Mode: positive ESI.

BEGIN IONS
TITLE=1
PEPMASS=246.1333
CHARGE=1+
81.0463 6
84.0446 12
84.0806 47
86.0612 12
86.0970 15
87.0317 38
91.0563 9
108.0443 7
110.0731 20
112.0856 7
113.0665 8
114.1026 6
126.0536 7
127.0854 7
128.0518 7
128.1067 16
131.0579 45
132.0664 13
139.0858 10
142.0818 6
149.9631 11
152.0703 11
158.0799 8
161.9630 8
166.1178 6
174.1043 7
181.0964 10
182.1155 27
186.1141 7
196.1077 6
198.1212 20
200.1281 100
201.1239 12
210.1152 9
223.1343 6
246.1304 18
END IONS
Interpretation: The ion is C11H20NO5+. (p = 0.93). Retention 1.0 min.
Peak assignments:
84.0446 C4H6NO+
84.0806 C5H10N+
86.0970 C5H12N+
108.0443 C6H6NO+
128.1067 C7H14NO+
132.0664 C5H10NO3+
152.0703 C8H10NO2+
200.1281 C10H18NO3+

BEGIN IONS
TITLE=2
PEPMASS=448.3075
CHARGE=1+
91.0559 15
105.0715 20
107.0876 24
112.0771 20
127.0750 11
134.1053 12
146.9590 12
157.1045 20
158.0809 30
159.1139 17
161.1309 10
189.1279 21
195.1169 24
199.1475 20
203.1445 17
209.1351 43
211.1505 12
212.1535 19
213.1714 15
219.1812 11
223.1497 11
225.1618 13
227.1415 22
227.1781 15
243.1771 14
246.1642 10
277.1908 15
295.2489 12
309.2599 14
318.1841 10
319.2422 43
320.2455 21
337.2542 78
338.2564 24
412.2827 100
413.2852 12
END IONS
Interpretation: The ion is C26H42NO5+. Class: Steroids and steroid derivatives. (p = 0.99). Retention 4.2 min.
Peak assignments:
127.0750 C7H11O2+
158.0809 C7H12NO3+
189.1279 C13H17O+
195.1169 C15H15+
199.1475 C15H19+
227.1415 C16H19O+
227.1781 C17H23+
318.1841 C19H26O4+•
319.2422 C24H31+
337.2542 C24H33O+
412.2827 C26H38NO3+

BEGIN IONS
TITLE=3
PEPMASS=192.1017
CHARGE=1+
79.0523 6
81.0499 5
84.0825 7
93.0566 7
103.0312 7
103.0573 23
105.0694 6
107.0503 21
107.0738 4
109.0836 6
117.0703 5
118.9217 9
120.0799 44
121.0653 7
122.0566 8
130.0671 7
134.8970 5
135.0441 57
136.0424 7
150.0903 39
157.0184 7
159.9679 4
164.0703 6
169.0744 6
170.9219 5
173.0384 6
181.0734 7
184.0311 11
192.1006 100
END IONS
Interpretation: The ion is C11H14NO2+. (p = 0.98). Retention 2.7 min.
Peak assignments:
93.0566 C6H7N+•
105.0694 C8H9+
117.0703 C9H9+
120.0799 C8H10N+
121.0653 C8H9O+
135.0441 C8H7O2+
150.0903 C9H12NO+
164.0703 C9H10NO2+
192.1006 precursor

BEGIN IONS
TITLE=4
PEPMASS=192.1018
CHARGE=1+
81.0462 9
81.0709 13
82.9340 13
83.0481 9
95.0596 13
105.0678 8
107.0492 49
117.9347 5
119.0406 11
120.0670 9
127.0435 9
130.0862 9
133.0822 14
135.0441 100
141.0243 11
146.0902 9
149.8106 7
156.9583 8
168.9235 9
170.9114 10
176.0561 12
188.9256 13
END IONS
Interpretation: The ion is C11H14NO2+. May be an in-source fragment. (p = 0.93). Retention 2.1 min.
Peak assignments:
83.0481 C5H7O+
107.0492 C7H7O+
135.0441 C8H7O2+

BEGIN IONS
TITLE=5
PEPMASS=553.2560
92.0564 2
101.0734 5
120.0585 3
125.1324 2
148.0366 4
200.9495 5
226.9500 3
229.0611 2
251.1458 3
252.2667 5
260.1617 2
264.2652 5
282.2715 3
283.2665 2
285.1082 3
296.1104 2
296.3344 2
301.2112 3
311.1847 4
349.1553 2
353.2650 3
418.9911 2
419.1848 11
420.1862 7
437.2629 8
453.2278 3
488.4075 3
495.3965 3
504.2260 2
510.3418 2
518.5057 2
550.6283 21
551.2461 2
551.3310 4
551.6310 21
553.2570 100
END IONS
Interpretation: No annotation. Retention 6.9 min.

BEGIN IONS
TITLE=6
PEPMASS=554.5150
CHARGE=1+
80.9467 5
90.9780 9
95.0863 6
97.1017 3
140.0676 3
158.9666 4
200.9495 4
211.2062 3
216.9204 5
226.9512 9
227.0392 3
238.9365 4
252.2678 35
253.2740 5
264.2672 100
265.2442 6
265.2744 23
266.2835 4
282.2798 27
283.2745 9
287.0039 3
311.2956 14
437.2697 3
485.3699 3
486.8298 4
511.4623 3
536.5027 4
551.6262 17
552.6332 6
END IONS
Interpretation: Likely formula C34H67NO4 ([M+H]+, ion C34H68NO4+). (p = 0.92). Retention 7.0 min.
Peak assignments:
95.0863 C7H11+
252.2678 C17H34N+
264.2672 C18H34N+
266.2835 C18H36N+
282.2798 C18H36NO+
311.2956 C20H39O2+

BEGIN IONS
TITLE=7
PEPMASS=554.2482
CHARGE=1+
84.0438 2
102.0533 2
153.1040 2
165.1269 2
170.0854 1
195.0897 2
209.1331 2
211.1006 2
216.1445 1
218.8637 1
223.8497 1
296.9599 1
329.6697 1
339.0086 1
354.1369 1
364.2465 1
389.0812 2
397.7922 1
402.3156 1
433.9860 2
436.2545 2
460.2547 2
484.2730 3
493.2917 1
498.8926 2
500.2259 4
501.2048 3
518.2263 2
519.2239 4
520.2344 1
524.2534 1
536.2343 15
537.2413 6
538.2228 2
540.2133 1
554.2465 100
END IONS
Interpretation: Best formula C26H32FN9O2S as [M+H]+; not identified further. Retention 4.0 min.
Peak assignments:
84.0438 C4H6NO+
153.1040 C5H14FN2O2+
165.1269 C11H17O+
211.1006 C9H15N4S+
216.1445 C8H18N5O2+
389.0812 C14H12FN9O2S+•
436.2545 C22H30N9O+
460.2547 C24H30N9O+
500.2259 C24H31FN7O2S+
518.2263 C26H29FN9S+
536.2343 C26H31FN9OS+
537.2413 C26H32FN9OS+•
554.2465 precursor

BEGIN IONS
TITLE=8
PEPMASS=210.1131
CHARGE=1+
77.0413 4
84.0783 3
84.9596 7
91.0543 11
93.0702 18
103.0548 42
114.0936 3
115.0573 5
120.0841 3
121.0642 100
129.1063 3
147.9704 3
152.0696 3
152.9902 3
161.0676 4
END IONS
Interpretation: The ion is C11H16NO3+. (p = 1.00). Retention 1.2 min.
Peak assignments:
91.0543 C7H7+
93.0702 C7H9+
103.0548 C8H7+
121.0642 C8H9O+

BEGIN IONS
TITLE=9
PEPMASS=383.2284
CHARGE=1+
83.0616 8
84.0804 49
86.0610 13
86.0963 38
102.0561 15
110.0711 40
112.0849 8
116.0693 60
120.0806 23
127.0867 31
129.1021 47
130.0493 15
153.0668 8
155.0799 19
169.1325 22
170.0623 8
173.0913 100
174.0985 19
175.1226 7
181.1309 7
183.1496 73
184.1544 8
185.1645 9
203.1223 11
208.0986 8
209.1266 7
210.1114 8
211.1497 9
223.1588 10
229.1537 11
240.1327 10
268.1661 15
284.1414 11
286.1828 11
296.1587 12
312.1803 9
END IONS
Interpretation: Likely formula C18H30N4O5 ([M+H]+, ion C18H31N4O5+). Class: Polypeptides. (p = 0.95). Retention 2.4 min.
Peak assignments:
84.0804 C5H10N+
86.0610 C4H8NO+
86.0963 C5H12N+
110.0711 C5H8N3+
120.0806 C8H10N+
127.0867 C6H11N2O+
129.1021 C6H13N2O+
130.0493 C5H8NO3+
169.1325 C9H17N2O+
173.0913 C7H13N2O3+
175.1226 C11H15N2+
183.1496 C10H19N2O+
185.1645 C10H21N2O+
210.1114 C11H16NO3+
229.1537 C11H21N2O3+
240.1327 C11H18N3O3+
268.1661 C13H22N3O3+
296.1587 C14H22N3O4+
312.1803 C16H26NO5+
Chance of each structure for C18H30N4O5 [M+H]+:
CCC(C)C(NC(=O)C1CCCN1)C(=O)NCC(=O)N1CCCC1C(=O)O (in silico), p=8%
CC(C)CC(NC(=O)C1CCCN1)C(=O)NCC(=O)N1CCCC1C(=O)O (in silico), p=6%
none of these, p=86%

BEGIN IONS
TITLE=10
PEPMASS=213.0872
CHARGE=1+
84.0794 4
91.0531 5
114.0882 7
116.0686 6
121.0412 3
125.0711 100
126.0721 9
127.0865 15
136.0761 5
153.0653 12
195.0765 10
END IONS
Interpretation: Likely formula C9H12N2O4 ([M+H]+, ion C9H13N2O4+). (p = 0.92). Retention 1.0 min.
Peak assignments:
125.0711 C6H9N2O+
127.0865 C6H11N2O+
136.0761 C8H10NO+
153.0653 C7H9N2O2+
195.0765 C9H11N2O3+
Chance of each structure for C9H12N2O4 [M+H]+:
O=C(O)CC1NC(=O)C2CCCN2C1=O, p=52%
none of these, p=48%

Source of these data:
Species: Cutibacterium acnes
Acquired on: maXis
This injection: medium: fecal culture medium with bile salts; time: 72 h anaerobic incubation; extract: methanol; material: bacterial culture; method: polar C18 reverse phase, positive ESI, maXis Q-ToF; strain: Propionibacterium acnes HL030PA2
Title: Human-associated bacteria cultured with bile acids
